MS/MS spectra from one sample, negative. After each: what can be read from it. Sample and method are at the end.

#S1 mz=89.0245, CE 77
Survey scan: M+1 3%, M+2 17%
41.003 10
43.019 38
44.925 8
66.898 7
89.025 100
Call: Composition C3H5O3-; not identified further. Estimated probability 1.00. RT 9.7 min.
Assigned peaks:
41.003 = C2HO- loss of CH4O2
43.019 = C2H3O- loss of CH2O2
89.025 = C3H5O3- precursor

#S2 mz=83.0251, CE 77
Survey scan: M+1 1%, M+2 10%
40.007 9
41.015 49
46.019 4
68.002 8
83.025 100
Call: Likely formula C3H4N2O ([M-H]-, ion C3H3N2O-). Estimated probability 0.99. RT 9.7 min.
Assigned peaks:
68.002 = C2N2O-•
83.025 = C3H3N2O- precursor
Chance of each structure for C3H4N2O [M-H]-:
0.43 N-cyanoacetamide, CC(=O)NC#N
0.57 other

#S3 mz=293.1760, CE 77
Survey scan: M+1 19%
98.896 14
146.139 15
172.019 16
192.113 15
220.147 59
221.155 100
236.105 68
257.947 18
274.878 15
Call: Unassigned. RT 9.7 min.

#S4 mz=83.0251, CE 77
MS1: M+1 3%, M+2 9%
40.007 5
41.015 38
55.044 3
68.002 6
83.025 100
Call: Likely formula C3H4N2O ([M-H]-, ion C3H3N2O-). Estimated probability 0.99. RT 9.8 min.
Assigned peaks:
68.002 = C2N2O-•
83.025 = C3H3N2O- precursor
Chance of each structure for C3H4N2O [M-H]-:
0.43 N-cyanoacetamide, CC(=O)NC#N
0.57 other

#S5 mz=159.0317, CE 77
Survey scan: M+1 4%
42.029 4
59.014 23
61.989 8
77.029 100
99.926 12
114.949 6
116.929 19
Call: No annotation. RT 9.8 min.

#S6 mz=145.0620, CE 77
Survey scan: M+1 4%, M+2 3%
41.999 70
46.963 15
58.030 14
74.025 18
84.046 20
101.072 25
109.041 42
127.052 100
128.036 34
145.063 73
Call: Composition C5H9N2O3-; not identified further. Likely class: Carboxylic acids and derivatives. Estimated probability 1.00. RT 9.8 min.
Assigned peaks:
41.999 = CNO-
58.030 = C2H4NO- loss of C3H5NO2
74.025 = C2H4NO2- loss of C3H5NO
84.046 = C4H6NO- loss of CH3NO2
101.072 = C4H9N2O- loss of CO2
109.041 = C5H5N2O- loss of 2 H2O
127.052 = C5H7N2O2- loss of H2O
128.036 = C5H6NO3- loss of NH3
145.063 = C5H9N2O3- precursor

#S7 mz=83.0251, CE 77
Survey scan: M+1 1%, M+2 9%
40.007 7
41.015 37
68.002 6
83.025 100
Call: Likely formula C3H4N2O ([M-H]-, ion C3H3N2O-). Estimated probability 0.99. RT 9.8 min.
Assigned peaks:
68.002 = C2N2O-•
83.025 = C3H3N2O- precursor
Chance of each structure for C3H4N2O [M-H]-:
0.43 N-cyanoacetamide, CC(=O)NC#N
0.57 other

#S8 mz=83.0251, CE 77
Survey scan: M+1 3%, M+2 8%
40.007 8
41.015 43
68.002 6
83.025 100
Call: Likely formula C3H4N2O ([M-H]-, ion C3H3N2O-). Estimated probability 0.99. RT 9.9 min.
Assigned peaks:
68.002 = C2N2O-•
83.025 = C3H3N2O- precursor
Chance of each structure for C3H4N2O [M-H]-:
0.43 N-cyanoacetamide, CC(=O)NC#N
0.57 other

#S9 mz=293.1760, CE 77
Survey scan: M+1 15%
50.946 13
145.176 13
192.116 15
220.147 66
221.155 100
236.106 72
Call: The ion is best explained as C17H25O4-. RT 9.9 min.
Assigned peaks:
192.116 = C12H16O2-•
220.147 = C14H20O2-•
221.155 = C14H21O2- loss of C3H4O2
236.106 = C13H16O4-•

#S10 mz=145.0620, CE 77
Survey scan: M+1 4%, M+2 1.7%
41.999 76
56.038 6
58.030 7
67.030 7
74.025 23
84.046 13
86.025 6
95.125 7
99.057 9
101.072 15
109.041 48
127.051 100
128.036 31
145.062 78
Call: Composition C5H9N2O3-; not identified further. Likely class: Carboxylic acids and derivatives. Estimated probability 1.00. RT 9.9 min.
Assigned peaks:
41.999 = CNO-
58.030 = C2H4NO- loss of C3H5NO2
67.030 = C3H3N2- loss of C2H6O3
74.025 = C2H4NO2- loss of C3H5NO
84.046 = C4H6NO- loss of CH3NO2
86.025 = C3H4NO2- loss of C2H5NO
99.057 = C4H7N2O- loss of CH2O2
101.072 = C4H9N2O- loss of CO2
109.041 = C5H5N2O- loss of 2 H2O
127.051 = C5H7N2O2- loss of H2O
128.036 = C5H6NO3- loss of NH3
145.062 = C5H9N2O3- precursor

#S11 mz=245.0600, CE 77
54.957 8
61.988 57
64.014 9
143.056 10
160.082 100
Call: Unassigned. RT 9.9 min.

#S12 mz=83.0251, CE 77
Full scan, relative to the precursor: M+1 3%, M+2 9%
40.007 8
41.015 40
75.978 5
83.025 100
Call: Composition C3H3N2O-; not identified further. Estimated probability 1.00. RT 9.9 min.
Chance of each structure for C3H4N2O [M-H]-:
0.28 1,3-Dihydroimidazol-2-one, O=c1[nH]cc[nH]1
0.05 Cyanoacetamide, N#CCC(N)=O
0.04 4H-1,3-oxazol-5-imine, N=C1CN=CO1
0.63 other

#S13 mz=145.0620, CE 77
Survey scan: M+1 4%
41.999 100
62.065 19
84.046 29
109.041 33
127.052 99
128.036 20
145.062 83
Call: Composition C5H9N2O3-; not identified further. Likely class: Carboxylic acids and derivatives. Estimated probability 1.00. RT 10.0 min.
Assigned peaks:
41.999 = CNO-
84.046 = C4H6NO- loss of CH3NO2
109.041 = C5H5N2O- loss of 2 H2O
127.052 = C5H7N2O2- loss of H2O
128.036 = C5H6NO3- loss of NH3
145.062 = C5H9N2O3- precursor

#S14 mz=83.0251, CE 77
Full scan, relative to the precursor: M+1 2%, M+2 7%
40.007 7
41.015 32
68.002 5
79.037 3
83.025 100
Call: Likely formula C3H4N2O ([M-H]-, ion C3H3N2O-). Estimated probability 0.99. RT 10.0 min.
Assigned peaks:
68.002 = C2N2O-•
83.025 = C3H3N2O- precursor
Chance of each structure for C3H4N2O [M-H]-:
0.43 N-cyanoacetamide, CC(=O)NC#N
0.57 other

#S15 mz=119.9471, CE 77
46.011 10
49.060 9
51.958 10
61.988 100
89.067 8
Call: Unassigned. RT 10.1 min.

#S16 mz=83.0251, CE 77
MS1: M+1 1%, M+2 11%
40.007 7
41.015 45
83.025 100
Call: Likely formula C3H4N2O ([M-H]-, ion C3H3N2O-). Estimated probability 0.98. RT 10.1 min.
Chance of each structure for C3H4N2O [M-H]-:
0.45 N-cyanoacetamide, CC(=O)NC#N
0.55 other

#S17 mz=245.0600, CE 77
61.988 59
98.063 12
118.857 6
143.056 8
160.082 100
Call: Not annotated. RT 10.2 min.

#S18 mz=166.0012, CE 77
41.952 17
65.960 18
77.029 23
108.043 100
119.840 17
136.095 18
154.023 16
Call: Unassigned. RT 10.2 min.

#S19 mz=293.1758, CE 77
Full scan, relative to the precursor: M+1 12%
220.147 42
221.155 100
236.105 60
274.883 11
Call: Likely formula C17H26O4 ([M-H]-, ion C17H25O4-). Estimated probability 0.97. RT 10.2 min.
Assigned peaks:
220.147 = C14H20O2-•
221.155 = C14H21O2- loss of C3H4O2
236.105 = C13H16O4-•
Chance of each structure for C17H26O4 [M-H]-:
0.36 CC(C)(C)C1=CC(O)(CCC(=O)O)C=C(C(C)(C)C)C1=O
0.04 CCOC(=O)C1=CC(O)(C(C)(C)C)C(=O)C(C(C)(C)C)=C1
0.04 (3,5-ditert-butyl-4-hydroxyphenyl) 3-hydroxypropanoate, CC(C)(C)c1cc(OC(=O)CCO)cc(C(C)(C)C)c1O
0.56 other

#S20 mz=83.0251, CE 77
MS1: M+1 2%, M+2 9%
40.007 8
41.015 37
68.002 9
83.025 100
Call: Likely formula C3H4N2O ([M-H]-, ion C3H3N2O-). Estimated probability 0.99. RT 10.3 min.
Assigned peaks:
68.002 = C2N2O-•
83.025 = C3H3N2O- precursor
Chance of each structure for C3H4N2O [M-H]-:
0.43 N-cyanoacetamide, CC(=O)NC#N
0.57 other

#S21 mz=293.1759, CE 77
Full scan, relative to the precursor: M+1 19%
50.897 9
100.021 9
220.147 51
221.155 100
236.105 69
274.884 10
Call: The ion is best explained as C17H25O4-. RT 10.3 min.
Assigned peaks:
220.147 = C14H20O2-•
221.155 = C14H21O2- loss of C3H4O2
236.105 = C13H16O4-•

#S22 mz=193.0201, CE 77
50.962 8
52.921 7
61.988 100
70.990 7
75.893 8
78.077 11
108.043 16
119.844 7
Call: Unassigned. RT 10.3 min.

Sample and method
MS platform: Thermo Orbitrap Exploris 240
This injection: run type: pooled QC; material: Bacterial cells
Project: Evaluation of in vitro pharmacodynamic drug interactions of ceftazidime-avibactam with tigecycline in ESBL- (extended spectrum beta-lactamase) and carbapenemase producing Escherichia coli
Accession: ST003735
